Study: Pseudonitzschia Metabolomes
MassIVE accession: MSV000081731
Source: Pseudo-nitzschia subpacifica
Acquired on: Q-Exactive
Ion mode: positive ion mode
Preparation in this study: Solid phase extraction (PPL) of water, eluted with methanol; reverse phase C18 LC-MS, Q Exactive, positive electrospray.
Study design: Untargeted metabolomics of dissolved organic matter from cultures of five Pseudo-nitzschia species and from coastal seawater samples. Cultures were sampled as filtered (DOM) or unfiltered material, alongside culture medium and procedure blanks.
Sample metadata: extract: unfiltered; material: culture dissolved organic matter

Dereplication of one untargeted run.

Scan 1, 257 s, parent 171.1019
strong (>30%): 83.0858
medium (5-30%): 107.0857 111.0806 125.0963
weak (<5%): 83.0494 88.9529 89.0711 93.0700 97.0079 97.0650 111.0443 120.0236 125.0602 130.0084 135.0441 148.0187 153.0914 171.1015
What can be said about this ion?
Ion formula C9H15O3+; adduct and structure open. Class: Lactones. Confidence 1.00.
Peak formulas, by exact mass: m/z 83.0858 C6H11+ loss of C3H4O3; m/z 93.0700 C7H9+ loss of C2H6O3; m/z 107.0857 C8H11+ loss of CH2O2 + H2O; m/z 111.0806 C7H11O+ loss of C2H4O2; m/z 125.0963 C8H13O+ loss of CH2O2; m/z 171.1015 C9H15O3+ (precursor)

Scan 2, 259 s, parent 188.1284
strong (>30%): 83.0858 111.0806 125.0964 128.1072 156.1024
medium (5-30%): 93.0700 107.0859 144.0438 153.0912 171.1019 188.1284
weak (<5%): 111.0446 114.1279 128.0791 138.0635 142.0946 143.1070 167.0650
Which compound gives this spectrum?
Ion formula C9H18NO3+; adduct and structure open. Confidence 1.00.
Peak formulas, by exact mass: m/z 83.0858 C6H11+ loss of C3H7NO3; m/z 93.0700 C7H9+ loss of C2H9NO3; m/z 107.0859 C8H11+ loss of CH7NO3; m/z 111.0806 C7H11O+ loss of C2H7NO2; m/z 114.1279 C7H16N+ loss of C2H2O3; m/z 125.0964 C8H13O+ loss of CH5NO2; m/z 128.1072 C7H14NO+ loss of C2H4O2; m/z 143.1070 C8H15O2+ loss of CH3NO; m/z 153.0912 C9H13O2+ loss of H2O + NH3; m/z 156.1024 C8H14NO2+ loss of CH4O; m/z 171.1019 C9H15O3+ loss of NH3; m/z 188.1284 C9H18NO3+ (precursor)

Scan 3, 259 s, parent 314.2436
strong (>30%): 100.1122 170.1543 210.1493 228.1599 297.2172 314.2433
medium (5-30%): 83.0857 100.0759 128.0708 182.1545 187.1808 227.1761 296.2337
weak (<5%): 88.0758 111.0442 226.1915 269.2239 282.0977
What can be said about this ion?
C16H32N3O3+; most likely C16H31N3O3 as [M+H]+. No structure assigned. Class: Fatty Acyls. Confidence 0.93.
Peak formulas, by exact mass: m/z 83.0857 C6H11+; m/z 100.0759 C5H10NO+; m/z 100.1122 C6H14N+; m/z 111.0442 C6H7O2+; m/z 128.0708 C6H10NO2+ loss of C10H22N2O; m/z 170.1543 C10H20NO+ loss of C6H12N2O2; m/z 182.1545 C11H20NO+ loss of C5H12N2O2; m/z 187.1808 C10H23N2O+ loss of C6H9NO2; m/z 210.1493 C12H20NO2+ loss of C4H12N2O; m/z 227.1761 C12H23N2O2+ loss of C4H9NO; m/z 228.1599 C12H22NO3+ loss of C4H10N2; m/z 296.2337 C16H30N3O2+ loss of H2O; m/z 297.2172 C16H29N2O3+ loss of NH3; m/z 314.2433 C16H32N3O3+ (precursor)

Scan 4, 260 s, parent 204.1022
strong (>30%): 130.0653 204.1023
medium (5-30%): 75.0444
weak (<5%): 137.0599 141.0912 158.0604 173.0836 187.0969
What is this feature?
Ion formula C12H14NO2+; adduct and structure open. Confidence 0.99.
Peak formulas, by exact mass: m/z 75.0444 C3H7O2+ loss of C9H7N; m/z 130.0653 C9H8N+ loss of C3H6O2; m/z 204.1023 C12H14NO2+ (precursor)

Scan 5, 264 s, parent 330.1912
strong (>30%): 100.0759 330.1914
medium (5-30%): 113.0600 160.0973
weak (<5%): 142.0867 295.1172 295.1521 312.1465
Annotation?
Best ion formula, uncertain: C16H28NO6+. Confidence 0.54.
Peak formulas, by exact mass: m/z 100.0759 C5H10NO+; m/z 113.0600 C6H9O2+; m/z 160.0973 C7H14NO3+ loss of C9H14O3; m/z 330.1914 C16H28NO6+ (precursor)

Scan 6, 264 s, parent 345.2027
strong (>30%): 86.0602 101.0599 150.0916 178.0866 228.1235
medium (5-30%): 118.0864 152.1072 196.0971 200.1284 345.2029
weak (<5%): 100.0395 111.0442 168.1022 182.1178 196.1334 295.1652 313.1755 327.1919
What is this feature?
Ion formula C16H29N2O6+; adduct and structure open. Class: Carboxylic acids and derivatives. Confidence 0.99.
Peak formulas, by exact mass: m/z 86.0602 C4H8NO+; m/z 101.0599 C5H9O2+; m/z 118.0864 C5H12NO2+; m/z 150.0916 C9H12NO+ loss of C7H17NO5; m/z 152.1072 C9H14NO+ loss of C7H15NO5; m/z 178.0866 C10H12NO2+ loss of C6H17NO4; m/z 196.0971 C10H14NO3+ loss of C6H15NO3; m/z 200.1284 C10H18NO3+ loss of C6H11NO3; m/z 228.1235 C11H18NO4+ loss of C5H11NO2; m/z 345.2029 C16H29N2O6+ (precursor)

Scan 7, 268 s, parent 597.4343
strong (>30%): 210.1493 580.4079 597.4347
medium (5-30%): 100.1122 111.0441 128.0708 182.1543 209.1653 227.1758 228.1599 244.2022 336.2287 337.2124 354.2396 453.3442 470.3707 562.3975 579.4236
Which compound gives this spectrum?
C30H57N6O6+; most likely C30H56N6O6 as [M+H]+. No structure assigned. Class: Fatty Acyls. Confidence 0.95.
Peak formulas, by exact mass: m/z 100.1122 C6H14N+; m/z 111.0441 C6H7O2+; m/z 128.0708 C6H10NO2+; m/z 182.1543 C11H20NO+; m/z 209.1653 C12H21N2O+; m/z 210.1493 C12H20NO2+; m/z 227.1758 C12H23N2O2+; m/z 228.1599 C12H22NO3+; m/z 244.2022 C12H26N3O2+; m/z 336.2287 C18H30N3O3+; m/z 337.2124 C18H29N2O4+; m/z 354.2396 C18H32N3O4+; m/z 453.3442 C24H45N4O4+ loss of C6H12N2O2; m/z 470.3707 C24H48N5O4+ loss of C6H9NO2; m/z 562.3975 C30H52N5O5+ loss of H2O + NH3; m/z 579.4236 C30H55N6O5+ loss of H2O; m/z 580.4079 C30H54N5O6+ loss of NH3; m/z 597.4347 C30H57N6O6+ (precursor)
Structure candidates for C30H56N6O6 [M+H]+, most likely first: NC(=O)CCCCC(=O)NCCCCCCNC(=O)CCCCC(=O)NCCCCCCNC(=O)CCCCC(N)=O (in silico) (0.14); not listed (0.86)

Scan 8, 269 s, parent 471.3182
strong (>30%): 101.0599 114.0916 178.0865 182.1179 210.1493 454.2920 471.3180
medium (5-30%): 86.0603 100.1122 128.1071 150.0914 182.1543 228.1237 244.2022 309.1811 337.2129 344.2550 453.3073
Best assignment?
C23H43N4O6+; most likely C23H42N4O6 as [M+H]+. No structure assigned. Confidence 0.93.
Peak formulas, by exact mass: m/z 86.0603 C4H8NO+; m/z 100.1122 C6H14N+; m/z 101.0599 C5H9O2+; m/z 114.0916 C6H12NO+; m/z 128.1071 C7H14NO+; m/z 150.0914 C9H12NO+; m/z 178.0865 C10H12NO2+; m/z 182.1179 C10H16NO2+; m/z 182.1543 C11H20NO+; m/z 210.1493 C12H20NO2+; m/z 228.1237 C11H18NO4+; m/z 244.2022 C12H26N3O2+; m/z 309.1811 C16H25N2O4+ loss of C7H18N2O2; m/z 337.2129 C18H29N2O4+ loss of C5H14N2O2; m/z 344.2550 C17H34N3O4+ loss of C6H9NO2; m/z 453.3073 C23H41N4O5+ loss of H2O; m/z 454.2920 C23H40N3O6+ loss of NH3; m/z 471.3180 C23H43N4O6+ (precursor)

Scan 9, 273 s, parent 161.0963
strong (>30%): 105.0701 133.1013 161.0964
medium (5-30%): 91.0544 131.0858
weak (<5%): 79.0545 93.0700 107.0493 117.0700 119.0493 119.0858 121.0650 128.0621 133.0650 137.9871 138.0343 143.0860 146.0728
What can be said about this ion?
Ion formula C11H13O+; adduct and structure open. Possibly formed in the source. Confidence 1.00.
Peak formulas, by exact mass: m/z 91.0544 C7H7+ loss of C4H6O; m/z 105.0701 C8H9+ loss of C3H4O; m/z 119.0858 C9H11+ loss of C2H2O; m/z 131.0858 C10H11+ loss of CH2O; m/z 133.1013 C10H13+ loss of CO; m/z 161.0964 C11H13O+ (precursor)

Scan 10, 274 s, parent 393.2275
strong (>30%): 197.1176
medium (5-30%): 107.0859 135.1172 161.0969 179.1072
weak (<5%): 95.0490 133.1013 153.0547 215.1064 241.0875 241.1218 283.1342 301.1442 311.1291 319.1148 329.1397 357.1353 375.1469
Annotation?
Ion formula C22H33O6+; adduct and structure open. Confidence 1.00.
Peak formulas, by exact mass: m/z 107.0859 C8H11+; m/z 133.1013 C10H13+; m/z 135.1172 C10H15+; m/z 161.0969 C11H13O+; m/z 179.1072 C11H15O2+; m/z 197.1176 C11H17O3+ loss of C11H16O3

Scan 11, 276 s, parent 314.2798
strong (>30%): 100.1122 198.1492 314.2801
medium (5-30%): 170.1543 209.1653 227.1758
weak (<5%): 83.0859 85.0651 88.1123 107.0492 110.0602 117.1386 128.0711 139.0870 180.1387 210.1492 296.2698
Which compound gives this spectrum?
C17H36N3O2+; most likely C17H35N3O2 as [M+H]+. No structure assigned. Confidence 0.98.
Peak formulas, by exact mass: m/z 88.1123 C5H14N+; m/z 100.1122 C6H14N+; m/z 117.1386 C6H17N2+ loss of C11H19NO2; m/z 170.1543 C10H20NO+ loss of C7H16N2O; m/z 198.1492 C11H20NO2+ loss of C6H16N2; m/z 227.1758 C12H23N2O2+ loss of C5H13N; m/z 296.2698 C17H34N3O+ loss of H2O; m/z 314.2801 C17H36N3O2+ (precursor)
Structure candidates for C17H35N3O2 [M+H]+, most likely first: CCCCCNC(=O)CCCCC(=O)NCCCCCCN (in silico) (0.20); not listed (0.80)

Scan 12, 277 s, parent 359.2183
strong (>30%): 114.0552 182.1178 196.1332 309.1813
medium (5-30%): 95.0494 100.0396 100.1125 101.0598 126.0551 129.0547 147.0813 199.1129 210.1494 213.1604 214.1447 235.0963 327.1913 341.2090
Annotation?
C17H31N2O6+; most likely C17H30N2O6 as [M+H]+. No structure assigned. Class: Carboxylic acids and derivatives. Confidence 0.97.
Peak formulas, by exact mass: m/z 95.0494 C6H7O+; m/z 100.0396 C4H6NO2+; m/z 100.1125 C6H14N+; m/z 101.0598 C5H9O2+; m/z 114.0552 C5H8NO2+; m/z 126.0551 C6H8NO2+; m/z 129.0547 C6H9O3+; m/z 147.0813 C10H11O+; m/z 182.1178 C10H16NO2+ loss of C7H15NO4; m/z 196.1332 C11H18NO2+ loss of C6H13NO4; m/z 199.1129 C14H15O+ loss of C3H16N2O5; m/z 210.1494 C12H20NO2+ loss of C5H11NO4; m/z 213.1604 C11H21N2O2+ loss of C6H10O4; m/z 214.1447 C11H20NO3+ loss of C6H11NO3; m/z 309.1813 C16H25N2O4+ loss of CH6O2; m/z 327.1913 C16H27N2O5+ loss of CH4O

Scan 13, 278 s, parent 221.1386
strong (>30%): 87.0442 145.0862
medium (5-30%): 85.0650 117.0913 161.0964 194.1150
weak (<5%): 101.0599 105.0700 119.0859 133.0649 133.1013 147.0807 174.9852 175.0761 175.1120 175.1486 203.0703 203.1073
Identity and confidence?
C10H21O5+; most likely C10H20O5 as [M+H]+. No structure assigned. Confidence 0.97.
Peak formulas, by exact mass: m/z 85.0650 C5H9O+ loss of C5H12O4; m/z 87.0442 C4H7O2+ loss of C6H14O3; m/z 117.0913 C6H13O2+ loss of C4H8O3; m/z 119.0859 C9H11+ loss of CH10O5; m/z 145.0862 C7H13O3+ loss of C3H8O2

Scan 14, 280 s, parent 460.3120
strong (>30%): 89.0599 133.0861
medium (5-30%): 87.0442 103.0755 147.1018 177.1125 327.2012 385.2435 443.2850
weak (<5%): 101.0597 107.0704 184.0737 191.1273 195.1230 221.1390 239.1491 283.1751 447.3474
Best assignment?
C20H46NO10+; most likely C20H42O10 as [M+NH4]+. No structure assigned. Class: Organooxygen compounds. Confidence 0.99.
Peak formulas, by exact mass: m/z 87.0442 C4H7O2+; m/z 89.0599 C4H9O2+; m/z 103.0755 C5H11O2+; m/z 133.0861 C6H13O3+; m/z 147.1018 C7H15O3+; m/z 177.1125 C8H17O4+; m/z 191.1273 C9H19O4+; m/z 327.2012 C14H31O8+ loss of C6H15NO2; m/z 385.2435 C17H37O9+ loss of C3H9NO; m/z 443.2850 C20H43O10+ loss of NH3
Structure candidates for C20H42O10 [M+NH4]+, most likely first: CC(O)COC(C)COCCOCCOCCOCCOCCOCCOCCO (in silico) (0.09); CC(CO)OCC(C)OCCOCCOCCOCCOCCOCCOCCO (in silico) (0.06); not listed (0.85)

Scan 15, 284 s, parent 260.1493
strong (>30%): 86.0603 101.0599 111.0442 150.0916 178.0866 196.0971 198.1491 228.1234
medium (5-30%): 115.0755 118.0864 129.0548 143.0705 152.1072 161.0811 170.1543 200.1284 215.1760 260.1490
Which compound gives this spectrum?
C12H22NO5+; most likely C12H21NO5 as [M+H]+. No structure assigned. Confidence 0.97.
Peak formulas, by exact mass: m/z 86.0603 C4H8NO+ loss of C8H14O4; m/z 101.0599 C5H9O2+ loss of C7H13NO3; m/z 111.0442 C6H7O2+ loss of C6H15NO3; m/z 115.0755 C6H11O2+ loss of C6H11NO3; m/z 118.0864 C5H12NO2+ loss of C7H10O3; m/z 129.0548 C6H9O3+ loss of C6H13NO2; m/z 143.0705 C7H11O3+ loss of C5H11NO2; m/z 150.0916 C9H12NO+ loss of C3H10O4; m/z 152.1072 C9H14NO+ loss of C3H8O4; m/z 161.0811 C7H13O4+ loss of C5H9NO; m/z 170.1543 C10H20NO+ loss of C2H2O4; m/z 178.0866 C10H12NO2+ loss of C2H10O3; m/z 196.0971 C10H14NO3+ loss of C2H8O2; m/z 198.1491 C11H20NO2+ loss of CH2O3; m/z 200.1284 C10H18NO3+ loss of C2H4O2; m/z 228.1234 C11H18NO4+ loss of CH4O; m/z 260.1490 C12H22NO5+ (precursor)

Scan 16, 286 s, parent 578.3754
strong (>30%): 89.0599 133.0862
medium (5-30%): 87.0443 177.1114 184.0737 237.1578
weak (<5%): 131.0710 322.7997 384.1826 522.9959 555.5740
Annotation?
C25H56NO13+; most likely C25H52O13 as [M+NH4]+. No structure assigned. Confidence 0.93.
Peak formulas, by exact mass: m/z 87.0443 C4H7O2+; m/z 89.0599 C4H9O2+; m/z 133.0862 C6H13O3+; m/z 184.0737 C9H12O4+•
Structure candidates for C25H52O13 [M+NH4]+, most likely first: COCCOCCOCCOCCOCCOCCOCCOCCOCCOCCOCCOCCO (0.19); CC(O)COCCOCCOCCOCCOCCOCCOCCOCCOCCOCCOCCO (0.11); not listed (0.70)

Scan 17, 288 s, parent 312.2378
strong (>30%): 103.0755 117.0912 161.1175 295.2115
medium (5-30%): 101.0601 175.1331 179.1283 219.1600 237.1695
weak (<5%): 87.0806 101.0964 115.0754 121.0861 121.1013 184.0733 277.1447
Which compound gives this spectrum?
C14H34NO6+; most likely C14H30O6 as [M+NH4]+. No structure assigned. Class: Organooxygen compounds. Confidence 0.99.
Peak formulas, by exact mass: m/z 101.0601 C5H9O2+; m/z 103.0755 C5H11O2+; m/z 117.0912 C6H13O2+ loss of C8H21NO4; m/z 161.1175 C8H17O3+ loss of C6H17NO3; m/z 179.1283 C8H19O4+ loss of C6H15NO2; m/z 219.1600 C11H23O4+ loss of C3H11NO2; m/z 237.1695 C11H25O5+ loss of C3H9NO; m/z 295.2115 C14H31O6+ loss of NH3
Structure candidates for C14H30O6 [M+NH4]+, most likely first: OCCCOCCCOCCCOCCOCCCO (in silico) (0.10); OCCCOCCCOCCCOCCCOCCO (in silico) (0.03); not listed (0.87)

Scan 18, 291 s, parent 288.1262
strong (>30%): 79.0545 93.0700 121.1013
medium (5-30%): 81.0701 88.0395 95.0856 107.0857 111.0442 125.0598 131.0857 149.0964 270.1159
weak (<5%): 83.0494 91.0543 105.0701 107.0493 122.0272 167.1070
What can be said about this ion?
C13H22NO4S+; most likely C13H21NO4S as [M+H]+. No structure assigned. Confidence 0.95.
Peak formulas, by exact mass: m/z 79.0545 C6H7+; m/z 81.0701 C6H9+; m/z 88.0395 C3H6NO2+; m/z 93.0700 C7H9+ loss of C6H13NO4S; m/z 95.0856 C7H11+ loss of C6H11NO4S; m/z 107.0493 C7H7O+ loss of C6H15NO3S; m/z 107.0857 C8H11+ loss of C5H11NO4S; m/z 111.0442 C6H7O2+ loss of C7H15NO2S; m/z 121.1013 C9H13+ loss of C4H9NO4S; m/z 125.0598 C7H9O2+ loss of C6H13NO2S; m/z 131.0857 C10H11+ loss of C3H11NO4S; m/z 149.0964 C10H13O+ loss of C3H9NO3S; m/z 167.1070 C10H15O2+ loss of C3H7NO2S; m/z 270.1159 C13H20NO3S+ loss of H2O

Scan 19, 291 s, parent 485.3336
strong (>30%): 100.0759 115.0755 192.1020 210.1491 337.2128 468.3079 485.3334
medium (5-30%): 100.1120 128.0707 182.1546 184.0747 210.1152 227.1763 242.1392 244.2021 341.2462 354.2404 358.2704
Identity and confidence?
C24H45N4O6+; most likely C24H44N4O6 as [M+H]+. No structure assigned. Confidence 0.99.
Peak formulas, by exact mass: m/z 100.0759 C5H10NO+; m/z 100.1120 C6H14N+; m/z 115.0755 C6H11O2+; m/z 128.0707 C6H10NO2+; m/z 182.1546 C11H20NO+; m/z 184.0747 C10H8N4+•; m/z 192.1020 C11H14NO2+; m/z 210.1152 C14H14N2+•; m/z 210.1491 C12H20NO2+; m/z 227.1763 C12H23N2O2+; m/z 242.1392 C12H20NO4+; m/z 244.2021 C12H26N3O2+; m/z 337.2128 C18H29N2O4+ loss of C6H16N2O2; m/z 341.2462 C21H31N3O+•; m/z 358.2704 C18H36N3O4+ loss of C6H9NO2; m/z 468.3079 C24H42N3O6+ loss of NH3; m/z 485.3334 C24H45N4O6+ (precursor)

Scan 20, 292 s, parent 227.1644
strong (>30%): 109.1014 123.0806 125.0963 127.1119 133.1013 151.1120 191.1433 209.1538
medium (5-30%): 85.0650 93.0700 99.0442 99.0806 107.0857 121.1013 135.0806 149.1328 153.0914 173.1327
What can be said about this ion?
C13H23O3+; most likely C13H22O3 as [M+H]+. No structure assigned. Confidence 0.89.
Peak formulas, by exact mass: m/z 85.0650 C5H9O+ loss of C8H14O2; m/z 93.0700 C7H9+ loss of C6H14O3; m/z 99.0442 C5H7O2+ loss of C8H16O; m/z 99.0806 C6H11O+ loss of C7H12O2; m/z 107.0857 C8H11+ loss of C5H12O3; m/z 109.1014 C8H13+ loss of C5H10O3; m/z 121.1013 C9H13+ loss of C4H10O3; m/z 123.0806 C8H11O+ loss of C5H12O2; m/z 125.0963 C8H13O+ loss of C5H10O2; m/z 127.1119 C8H15O+ loss of C5H8O2; m/z 133.1013 C10H13+ loss of C3H10O3; m/z 149.1328 C11H17+ loss of C2H6O3; m/z 151.1120 C10H15O+ loss of C3H8O2; m/z 153.0914 C9H13O2+ loss of C4H10O; m/z 173.1327 C13H17+ loss of 3 H2O; m/z 191.1433 C13H19O+ loss of 2 H2O; m/z 209.1538 C13H21O2+ loss of H2O
Structure candidates for C13H22O3 [M+H]+, most likely first: 6,6-dimethyl-2,5,10-undecanetrione, CC(=O)CCCC(C)(C)C(=O)CCC(C)=O (0.19); not listed (0.81)

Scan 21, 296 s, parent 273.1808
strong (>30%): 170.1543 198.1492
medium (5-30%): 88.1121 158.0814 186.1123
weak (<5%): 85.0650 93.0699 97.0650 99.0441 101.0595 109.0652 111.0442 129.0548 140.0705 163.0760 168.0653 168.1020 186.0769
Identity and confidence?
C13H25N2O4+; most likely C13H24N2O4 as [M+H]+. No structure assigned. Class: Carboxylic acids and derivatives. Confidence 0.95.
Peak formulas, by exact mass: m/z 88.1121 C5H14N+ loss of C8H11NO4; m/z 158.0814 C7H12NO3+ loss of C6H13NO; m/z 170.1543 C10H20NO+ loss of C3H5NO3; m/z 186.1123 C9H16NO3+ loss of C4H9NO; m/z 198.1492 C11H20NO2+ loss of C2H5NO2

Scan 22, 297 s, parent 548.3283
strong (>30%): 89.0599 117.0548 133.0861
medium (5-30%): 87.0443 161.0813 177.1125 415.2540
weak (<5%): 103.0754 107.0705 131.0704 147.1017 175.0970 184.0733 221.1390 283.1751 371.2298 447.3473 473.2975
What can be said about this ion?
C23H50NO13+; most likely C23H46O13 as [M+NH4]+. No structure assigned. Class: Carboxylic acids and derivatives. Confidence 0.96.
Peak formulas, by exact mass: m/z 87.0443 C4H7O2+; m/z 89.0599 C4H9O2+; m/z 117.0548 C5H9O3+; m/z 131.0704 C6H11O3+; m/z 133.0861 C6H13O3+; m/z 161.0813 C7H13O4+; m/z 177.1125 C8H17O4+; m/z 415.2540 C18H39O10+ loss of C5H11NO3
Structure candidates for C23H46O13 [M+NH4]+, most likely first: O=C(O)CCOCCOCCOCCOCCOCCOCCOCCOCCOCCOCCO (0.20); COC(=O)COCCOCCOCCOCCOCCOCCOCCOCCOCCOCCO (0.12); O=COCCOCCOCCOCCOCCOCCOCCOCCOCCOCCOCCO (in silico) (0.11); not listed (0.57)

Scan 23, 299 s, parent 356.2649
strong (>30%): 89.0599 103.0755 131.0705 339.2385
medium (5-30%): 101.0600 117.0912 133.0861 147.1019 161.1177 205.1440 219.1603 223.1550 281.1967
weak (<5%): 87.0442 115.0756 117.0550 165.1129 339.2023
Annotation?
C16H38NO7+; most likely C16H34O7 as [M+NH4]+. No structure assigned. Class: Organooxygen compounds. Confidence 0.99.
Peak formulas, by exact mass: m/z 87.0442 C4H7O2+; m/z 89.0599 C4H9O2+; m/z 101.0600 C5H9O2+; m/z 103.0755 C5H11O2+; m/z 117.0550 C5H9O3+; m/z 117.0912 C6H13O2+; m/z 131.0705 C6H11O3+; m/z 133.0861 C6H13O3+; m/z 147.1019 C7H15O3+; m/z 161.1177 C8H17O3+ loss of C8H21NO4; m/z 223.1550 C10H23O5+ loss of C6H15NO2; m/z 281.1967 C13H29O6+ loss of C3H9NO; m/z 339.2385 C16H35O7+ loss of NH3

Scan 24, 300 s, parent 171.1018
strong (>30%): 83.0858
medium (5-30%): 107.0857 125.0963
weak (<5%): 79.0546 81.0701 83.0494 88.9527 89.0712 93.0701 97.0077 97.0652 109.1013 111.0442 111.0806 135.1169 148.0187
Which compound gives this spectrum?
Ion formula C9H15O3+; adduct and structure open. Class: Lactones. Confidence 1.00.
Peak formulas, by exact mass: m/z 83.0858 C6H11+ loss of C3H4O3; m/z 107.0857 C8H11+ loss of CH2O2 + H2O; m/z 125.0963 C8H13O+ loss of CH2O2

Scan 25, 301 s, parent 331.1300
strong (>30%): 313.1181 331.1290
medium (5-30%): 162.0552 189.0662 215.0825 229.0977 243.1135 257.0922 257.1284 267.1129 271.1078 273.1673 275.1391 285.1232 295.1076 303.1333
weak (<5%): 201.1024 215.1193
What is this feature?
Ion formula C17H19N2O5+; adduct and structure open. Confidence 0.99.
Peak formulas, by exact mass: m/z 162.0552 C9H8NO2+ loss of C8H11NO3; m/z 189.0662 C10H9N2O2+ loss of C7H10O3; m/z 201.1024 C12H13N2O+ loss of C5H6O4; m/z 215.0825 C12H11N2O2+ loss of C5H8O3; m/z 229.0977 C13H13N2O2+ loss of C4H6O3; m/z 243.1135 C14H15N2O2+ loss of C3H4O3; m/z 257.0922 C14H13N2O3+ loss of C3H6O2; m/z 257.1284 C15H17N2O2+ loss of C2H2O3; m/z 267.1129 C16H15N2O2+ loss of CH2O2 + H2O; m/z 271.1078 C15H15N2O3+ loss of C2H4O2; m/z 275.1391 C15H19N2O3+ loss of C2O2; m/z 285.1232 C16H17N2O3+ loss of CH2O2; m/z 295.1076 C17H15N2O3+ loss of 2 H2O; m/z 303.1333 C16H19N2O4+ loss of CO; m/z 313.1181 C17H17N2O4+ loss of H2O; m/z 331.1290 C17H19N2O5+ (precursor)

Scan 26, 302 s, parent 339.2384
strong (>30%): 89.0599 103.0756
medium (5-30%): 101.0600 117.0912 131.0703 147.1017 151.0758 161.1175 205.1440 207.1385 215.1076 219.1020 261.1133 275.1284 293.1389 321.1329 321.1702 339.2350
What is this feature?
C16H35O7+; most likely C16H34O7 as [M+H]+. No structure assigned. Confidence 0.95.
Peak formulas, by exact mass: m/z 89.0599 C4H9O2+; m/z 101.0600 C5H9O2+; m/z 103.0756 C5H11O2+; m/z 117.0912 C6H13O2+; m/z 131.0703 C6H11O3+; m/z 147.1017 C7H15O3+ loss of C9H20O4; m/z 151.0758 C9H11O2+ loss of C7H24O5; m/z 161.1175 C8H17O3+ loss of C8H18O4; m/z 205.1440 C10H21O4+ loss of C6H14O3; m/z 207.1385 C13H19O2+ loss of C3H16O5; m/z 339.2350 C16H35O7+ (precursor)

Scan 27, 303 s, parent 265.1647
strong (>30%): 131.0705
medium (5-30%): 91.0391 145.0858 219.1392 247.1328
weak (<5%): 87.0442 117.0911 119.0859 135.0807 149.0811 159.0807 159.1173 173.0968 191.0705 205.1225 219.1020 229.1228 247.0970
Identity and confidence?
C12H25O6+; most likely C12H24O6 as [M+H]+. No structure assigned. Confidence 0.94.
Peak formulas, by exact mass: m/z 87.0442 C4H7O2+ loss of C8H18O4; m/z 91.0391 C3H7O3+ loss of C9H18O3; m/z 117.0911 C6H13O2+ loss of C6H12O4; m/z 131.0705 C6H11O3+ loss of C6H14O3; m/z 135.0807 C9H11O+ loss of C3H14O5; m/z 145.0858 C7H13O3+ loss of C5H12O3; m/z 149.0811 C6H13O4+ loss of C6H12O2

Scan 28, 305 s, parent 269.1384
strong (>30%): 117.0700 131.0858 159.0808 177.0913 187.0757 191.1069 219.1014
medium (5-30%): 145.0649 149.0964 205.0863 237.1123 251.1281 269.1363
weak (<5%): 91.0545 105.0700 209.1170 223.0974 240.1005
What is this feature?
Ion formula C14H21O5+; adduct and structure open. Confidence 1.00.
Peak formulas, by exact mass: m/z 91.0545 C7H7+ loss of C7H14O5; m/z 117.0700 C9H9+ loss of C5H12O5; m/z 131.0858 C10H11+ loss of C4H10O5; m/z 145.0649 C10H9O+ loss of C4H12O4; m/z 149.0964 C10H13O+ loss of C4H8O4; m/z 159.0808 C11H11O+ loss of C3H10O4; m/z 177.0913 C11H13O2+ loss of C3H8O3; m/z 187.0757 C12H11O2+ loss of C2H10O3; m/z 191.1069 C12H15O2+ loss of C2H6O3; m/z 205.0863 C12H13O3+ loss of C2H8O2; m/z 209.1170 C12H17O3+ loss of C2H4O2; m/z 219.1014 C13H15O3+ loss of CH6O2; m/z 223.0974 C12H15O4+ loss of C2H6O; m/z 237.1123 C13H17O4+ loss of CH4O; m/z 251.1281 C14H19O4+ loss of H2O; m/z 269.1363 C14H21O5+ (precursor)

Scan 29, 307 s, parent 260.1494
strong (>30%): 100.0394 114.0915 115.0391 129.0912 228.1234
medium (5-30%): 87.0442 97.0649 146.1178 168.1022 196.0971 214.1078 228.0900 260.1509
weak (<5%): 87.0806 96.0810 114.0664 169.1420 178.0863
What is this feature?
C12H22NO5+; most likely C12H21NO5 as [M+H]+. No structure assigned. Class: Fatty Acyls. Confidence 0.99.
Peak formulas, by exact mass: m/z 87.0442 C4H7O2+ loss of C8H15NO3; m/z 96.0810 C6H10N+ loss of C6H12O5; m/z 97.0649 C6H9O+ loss of C6H13NO4; m/z 100.0394 C4H6NO2+ loss of C8H16O3; m/z 114.0915 C6H12NO+ loss of C6H10O4; m/z 115.0391 C5H7O3+ loss of C7H15NO2; m/z 129.0912 C7H13O2+ loss of C5H9NO3; m/z 146.1178 C7H16NO2+ loss of C5H6O3; m/z 168.1022 C9H14NO2+ loss of C3H8O3; m/z 196.0971 C10H14NO3+ loss of C2H8O2; m/z 214.1078 C10H16NO4+ loss of C2H6O; m/z 228.1234 C11H18NO4+ loss of CH4O; m/z 260.1509 C12H22NO5+ (precursor)
